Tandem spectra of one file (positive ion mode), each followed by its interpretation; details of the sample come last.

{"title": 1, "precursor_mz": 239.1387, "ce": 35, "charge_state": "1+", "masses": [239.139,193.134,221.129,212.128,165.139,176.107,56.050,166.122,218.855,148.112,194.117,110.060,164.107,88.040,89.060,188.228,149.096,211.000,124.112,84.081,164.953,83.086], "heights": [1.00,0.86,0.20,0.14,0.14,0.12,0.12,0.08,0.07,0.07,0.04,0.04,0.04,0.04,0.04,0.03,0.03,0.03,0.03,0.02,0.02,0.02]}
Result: Ion formula C12H19N2O3+; adduct and structure open. Likely class: Carboxylic acids and derivatives. Estimated probability 0.98. Elutes at 907 s.
Candidates for C12H18N2O3 [M+H]+, with the chance of each: 4% O=C(O)C1C2CNCC(C2)C2CCCC(=O)N21 | 4% 2-amino-6-(2-formyl-5-methylpyrrol-1-yl)hexanoic acid, Cc1ccc(C=O)n1CCCCC(N)C(=O)O (in silico) | 3% O=C(O)C1CC2(CN1)CC1(CCCC1)NC2=O | 89% none of these

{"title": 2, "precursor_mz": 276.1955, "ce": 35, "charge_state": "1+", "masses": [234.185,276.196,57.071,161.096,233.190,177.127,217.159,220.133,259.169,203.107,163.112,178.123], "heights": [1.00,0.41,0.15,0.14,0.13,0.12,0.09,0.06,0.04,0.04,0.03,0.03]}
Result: Ion formula C17H26NO2+; adduct and structure open. Estimated probability 0.93. Elutes at 910 s.

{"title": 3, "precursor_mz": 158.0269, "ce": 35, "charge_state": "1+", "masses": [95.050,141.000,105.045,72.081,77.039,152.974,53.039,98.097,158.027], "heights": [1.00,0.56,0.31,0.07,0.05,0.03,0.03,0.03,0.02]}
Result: C6H7NO2S, seen as [M+H]+. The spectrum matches Benzenesulfonamide, N=S(=O)(O)c1ccccc1 (MSI level 2). Elutes at 935 s.

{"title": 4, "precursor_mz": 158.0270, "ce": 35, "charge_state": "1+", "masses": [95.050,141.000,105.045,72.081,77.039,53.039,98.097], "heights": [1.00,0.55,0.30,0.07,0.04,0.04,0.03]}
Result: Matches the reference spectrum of Benzenesulfonamide. Formula C6H7NO2S, ion [M+H]+, structure N=S(=O)(O)c1ccccc1. Isomers are not excluded. Elutes at 913 s.

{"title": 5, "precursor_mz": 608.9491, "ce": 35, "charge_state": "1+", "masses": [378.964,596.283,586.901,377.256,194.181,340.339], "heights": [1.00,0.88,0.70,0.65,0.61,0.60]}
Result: Not annotated. Elutes at 908 s.

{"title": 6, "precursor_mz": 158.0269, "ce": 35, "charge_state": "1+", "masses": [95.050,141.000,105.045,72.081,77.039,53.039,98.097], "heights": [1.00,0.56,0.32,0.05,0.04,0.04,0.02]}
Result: C6H7NO2S, seen as [M+H]+. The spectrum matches Benzenesulfonamide, N=S(=O)(O)c1ccccc1 (MSI level 2). No standard was run, so an isomer is possible. Elutes at 902 s.

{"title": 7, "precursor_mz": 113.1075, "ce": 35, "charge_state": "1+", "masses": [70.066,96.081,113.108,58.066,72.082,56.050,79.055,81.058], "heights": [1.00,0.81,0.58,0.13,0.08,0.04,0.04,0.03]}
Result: C6H13N2+; most likely C6H12N2 as [M+H]+. No structure assigned. Estimated probability 0.96. Elutes at 911 s.

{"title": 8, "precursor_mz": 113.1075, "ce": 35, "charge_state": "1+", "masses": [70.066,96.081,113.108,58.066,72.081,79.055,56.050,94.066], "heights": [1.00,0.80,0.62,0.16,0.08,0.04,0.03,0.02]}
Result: C6H13N2+; most likely C6H12N2 as [M+H]+. No structure assigned. Estimated probability 0.96. Elutes at 934 s.

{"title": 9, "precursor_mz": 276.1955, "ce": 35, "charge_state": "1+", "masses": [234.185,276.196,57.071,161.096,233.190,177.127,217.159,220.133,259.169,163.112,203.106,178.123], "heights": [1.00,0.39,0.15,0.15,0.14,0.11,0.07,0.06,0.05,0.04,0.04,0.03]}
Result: Ion formula C17H26NO2+; adduct and structure open. Estimated probability 0.93. Elutes at 933 s.
Candidates for C17H25NO2 [M+H]+, with the chance of each: 10% CC(C)(C)c1cc(C2CC(=O)N2)cc(C(C)(C)C)c1O (in silico) | 3% 3-(3,5-ditert-butyl-2-hydroxyphenyl)prop-2-enamide, CC(C)(C)c1cc(C=CC(N)=O)c(O)c(C(C)(C)C)c1 | 87% none of these

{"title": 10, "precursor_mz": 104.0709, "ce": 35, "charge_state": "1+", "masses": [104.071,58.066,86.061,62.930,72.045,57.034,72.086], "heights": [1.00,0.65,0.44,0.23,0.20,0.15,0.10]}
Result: C4H10NO2+; most likely C4H9NO2 as [M+H]+. No structure assigned. Likely class: Carboxylic acids and derivatives. Estimated probability 0.97. Elutes at 904 s.
Candidates for C4H9NO2 [M+H]+, with the chance of each: 46% 3-aminoisobutanoic acid, CC(CN)C(=O)O | 54% none of these

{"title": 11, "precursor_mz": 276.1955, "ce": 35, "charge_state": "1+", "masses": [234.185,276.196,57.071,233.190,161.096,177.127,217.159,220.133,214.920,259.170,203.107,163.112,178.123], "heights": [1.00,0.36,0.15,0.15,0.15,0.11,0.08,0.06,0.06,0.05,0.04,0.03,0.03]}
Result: Ion formula C17H26NO2+; adduct and structure open. Estimated probability 0.93. Elutes at 921 s.

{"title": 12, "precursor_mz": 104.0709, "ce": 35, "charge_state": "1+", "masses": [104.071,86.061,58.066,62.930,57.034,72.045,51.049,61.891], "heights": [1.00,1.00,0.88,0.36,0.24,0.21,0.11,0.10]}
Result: C4H10NO2+; most likely C4H9NO2 as [M+H]+. No structure assigned. Likely class: Carboxylic acids and derivatives. Estimated probability 0.97. Elutes at 929 s.
Candidates for C4H9NO2 [M+H]+, with the chance of each: 46% 3-aminoisobutanoic acid, CC(CN)C(=O)O | 54% none of these

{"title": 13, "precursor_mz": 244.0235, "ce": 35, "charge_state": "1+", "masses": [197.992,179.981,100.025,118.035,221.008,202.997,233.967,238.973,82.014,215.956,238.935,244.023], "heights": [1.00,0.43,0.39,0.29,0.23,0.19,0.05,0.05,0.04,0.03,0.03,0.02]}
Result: No confident match or formula. Elutes at 912 s.

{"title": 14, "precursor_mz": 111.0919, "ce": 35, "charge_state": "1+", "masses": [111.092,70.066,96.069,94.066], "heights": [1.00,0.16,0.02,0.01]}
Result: Ion formula C6H11N2+; adduct and structure open. Estimated probability 0.99. Elutes at 932 s.

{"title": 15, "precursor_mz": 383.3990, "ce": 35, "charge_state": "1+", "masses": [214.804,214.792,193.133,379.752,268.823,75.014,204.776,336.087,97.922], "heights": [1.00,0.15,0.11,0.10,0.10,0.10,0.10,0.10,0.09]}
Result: No confident match or formula. Elutes at 894 s.

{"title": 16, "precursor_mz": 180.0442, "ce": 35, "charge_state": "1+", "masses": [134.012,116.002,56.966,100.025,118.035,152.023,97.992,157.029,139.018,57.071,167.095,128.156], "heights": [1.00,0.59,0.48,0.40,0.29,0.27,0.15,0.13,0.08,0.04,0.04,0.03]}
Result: No confident match or formula. Elutes at 904 s.

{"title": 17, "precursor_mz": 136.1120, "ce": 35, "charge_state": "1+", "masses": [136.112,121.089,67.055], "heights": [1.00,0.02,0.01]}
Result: Ion formula C9H14N+; adduct and structure open. Estimated probability 1.00. Elutes at 898 s.

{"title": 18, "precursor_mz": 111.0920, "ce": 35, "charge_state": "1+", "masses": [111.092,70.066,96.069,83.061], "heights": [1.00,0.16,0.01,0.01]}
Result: Ion formula C6H11N2+; adduct and structure open. Estimated probability 0.99. Elutes at 912 s.

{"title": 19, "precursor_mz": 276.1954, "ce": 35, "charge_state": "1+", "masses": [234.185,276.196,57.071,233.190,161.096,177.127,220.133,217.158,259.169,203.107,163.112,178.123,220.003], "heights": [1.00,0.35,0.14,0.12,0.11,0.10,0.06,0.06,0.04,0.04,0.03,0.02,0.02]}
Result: Ion formula C17H26NO2+; adduct and structure open. Estimated probability 0.93. Elutes at 899 s.
Candidates for C17H25NO2 [M+H]+, with the chance of each: 10% CC(C)(C)c1cc(C2CC(=O)N2)cc(C(C)(C)C)c1O (in silico) | 3% 3-(3,5-ditert-butyl-2-hydroxyphenyl)prop-2-enamide, CC(C)(C)c1cc(C=CC(N)=O)c(O)c(C(C)(C)C)c1 | 87% none of these

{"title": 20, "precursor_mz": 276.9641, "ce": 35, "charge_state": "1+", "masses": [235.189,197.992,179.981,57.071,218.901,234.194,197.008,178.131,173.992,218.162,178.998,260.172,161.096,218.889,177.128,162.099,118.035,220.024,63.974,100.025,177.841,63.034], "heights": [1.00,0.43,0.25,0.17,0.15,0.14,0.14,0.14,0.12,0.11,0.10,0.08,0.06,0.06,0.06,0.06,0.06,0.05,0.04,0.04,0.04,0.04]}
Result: Unassigned. Elutes at 897 s.

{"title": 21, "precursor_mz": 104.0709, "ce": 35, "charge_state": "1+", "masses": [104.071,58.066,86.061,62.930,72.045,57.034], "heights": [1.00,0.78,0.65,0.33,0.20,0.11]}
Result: C4H10NO2+; most likely C4H9NO2 as [M+H]+. No structure assigned. Estimated probability 0.98. Elutes at 917 s.
Candidates for C4H9NO2 [M+H]+, with the chance of each: 46% 3-aminoisobutanoic acid, CC(CN)C(=O)O | 54% none of these

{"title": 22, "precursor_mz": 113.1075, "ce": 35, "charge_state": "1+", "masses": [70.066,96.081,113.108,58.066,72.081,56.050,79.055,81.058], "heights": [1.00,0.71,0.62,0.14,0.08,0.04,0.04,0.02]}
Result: C6H13N2+; most likely C6H12N2 as [M+H]+. No structure assigned. Estimated probability 0.96. Elutes at 922 s.

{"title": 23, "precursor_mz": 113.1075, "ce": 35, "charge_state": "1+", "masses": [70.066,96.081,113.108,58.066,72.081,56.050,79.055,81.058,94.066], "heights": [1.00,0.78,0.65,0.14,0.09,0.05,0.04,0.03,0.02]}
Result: C6H13N2+; most likely C6H12N2 as [M+H]+. No structure assigned. Estimated probability 0.96. Elutes at 900 s.

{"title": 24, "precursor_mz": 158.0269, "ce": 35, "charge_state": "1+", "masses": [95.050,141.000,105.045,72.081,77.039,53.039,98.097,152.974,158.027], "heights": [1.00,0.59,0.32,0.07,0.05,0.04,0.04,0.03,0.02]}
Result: [M+H]+, C6H7NO2S, N=S(=O)(O)c1ccccc1, Benzenesulfonamide [level 2] Regioisomers cannot be ruled out by MS2. Elutes at 924 s.

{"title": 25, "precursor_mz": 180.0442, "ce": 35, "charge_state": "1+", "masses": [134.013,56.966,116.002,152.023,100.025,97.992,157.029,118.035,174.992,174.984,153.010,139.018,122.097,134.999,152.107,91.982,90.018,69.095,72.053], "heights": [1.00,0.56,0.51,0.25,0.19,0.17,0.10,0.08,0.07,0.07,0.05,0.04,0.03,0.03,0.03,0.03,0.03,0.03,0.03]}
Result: No annotation. Elutes at 937 s.

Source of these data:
MS platform: Q Exactive
Treatment: 13C7,15N-labelled homarine
Time: 6 hours
Method: HILIC positive mode DDA
Material: marine particulate matter on filter
Setting: Puget Sound seawater, 8 m depth, summer
Latitude and longitude as deposited: 48.15 N, 123.01 W
Dose: 90 nM
Study: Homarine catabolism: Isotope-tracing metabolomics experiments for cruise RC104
